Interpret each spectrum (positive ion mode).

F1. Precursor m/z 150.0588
Intense [>40%] | 56.0501 [C3H6N+], 100.0246, 104.0531 [C4H10NS+], 128.0198, 133.0324 [C5H9O2S+]
Moderate [10-40%] | 61.0112 [C2H5S+], 79.0181 [C5H3O+], 86.0259, 87.0042, 88.0044, 88.0234, 99.0034, 102.0553 [C4H8NO2+], 105.0037, 107.0495, 113.9641, 118.0354, 122.0197, 146.0304
Faint [<10%] | 74.0604 [C3H8NO+], 82.0141, 86.9930, 87.0265 [C4H7S+], 95.0312, 97.0101 [C5H5S+], 110.0091, 132.0042, 150.0552
What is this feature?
Methionine, CSCCC(N)C(=O)O; C5H11NO2S, [M+H]+. No standard was run. RT 0.9 min.
Possible structures for C5H11NO2S [M+H]+ (probability): Methionine, CSCCC(N)C(=O)O 0.91; none of these 0.09

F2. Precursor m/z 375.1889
Intense [>40%] | 86.0967 [C5H12N+], 102.0553 [C4H8NO2+]
Moderate [10-40%] | 70.0656 [C4H8N+], 72.0812 [C4H10N+], 84.0446 [C4H6NO+], 87.0555 [C3H7N2O+], 132.1025 [C6H14NO2+], 157.0610 [C6H9N2O3+], 181.0616 [C8H9N2O3+], 185.0564 [C7H9N2O4+], 199.0721 [C8H11N2O4+], 216.0983 [C8H14N3O4+], 226.0826 [C9H12N3O4+], 244.0931 [C9H14N3O5+], 357.1778 [C15H25N4O6+]
Faint [<10%] | 70.0291 [C3H4NO+], 88.0396 [C3H6NO2+], 116.0711 [C5H10NO2+], 129.0663 [C5H9N2O2+], 129.1028 [C6H13N2O+], 157.1336 [C8H17N2O+], 171.0771 [C7H11N2O3+], 201.1243 [C9H17N2O3+], 209.0564, 247.1290 [C10H19N2O5+], 277.1183 [C14H17N2O4+], 294.1452 [C14H20N3O4+], 356.2676
Annotation?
Ion C15H27N4O7+, likely [M+H]+ of C15H26N4O7; structure open. RT 0.9 min.
Possible structures for C15H26N4O7 [M+H]+ (probability): Asn-Glu-Ile, CCC(C)C(NC(=O)C(CCC(=O)O)NC(=O)C(N)CC(N)=O)C(=O)O 0.09; Asn-Glu-Leu, CC(C)CC(NC(=O)C(CCC(=O)O)NC(=O)C(N)CC(N)=O)C(=O)O 0.06; none of these 0.85

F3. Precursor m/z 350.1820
Intense [>40%] | 304.1760 [C14H26NO6+], 350.1817 [C15H28NO8+ (precursor)]
Moderate [10-40%] | 120.0813 [C8H10N+], 305.1794
Faint [<10%] | 70.0656 [C4H8N+], 72.0812 [C4H10N+], 86.0967 [C5H12N+], 113.0237 [C5H5O3+], 136.0764 [C8H10NO+], 148.0612 [C5H10NO4+], 148.1338 [C7H18NO2+], 173.1289, 177.1028, 190.1446 [C9H20NO3+], 262.1290 [C11H20NO6+], 304.1406 [C13H22NO7+]
What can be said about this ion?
Tentative composition C15H28NO8+. RT 1.0 min.

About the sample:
Species: Mus musculus
MS platform: Q-Exactive
Study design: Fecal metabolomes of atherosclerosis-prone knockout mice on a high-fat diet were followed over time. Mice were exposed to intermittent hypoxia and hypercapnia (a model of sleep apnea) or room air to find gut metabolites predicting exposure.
Sample metadata: material: feces
Title: assorted dataset
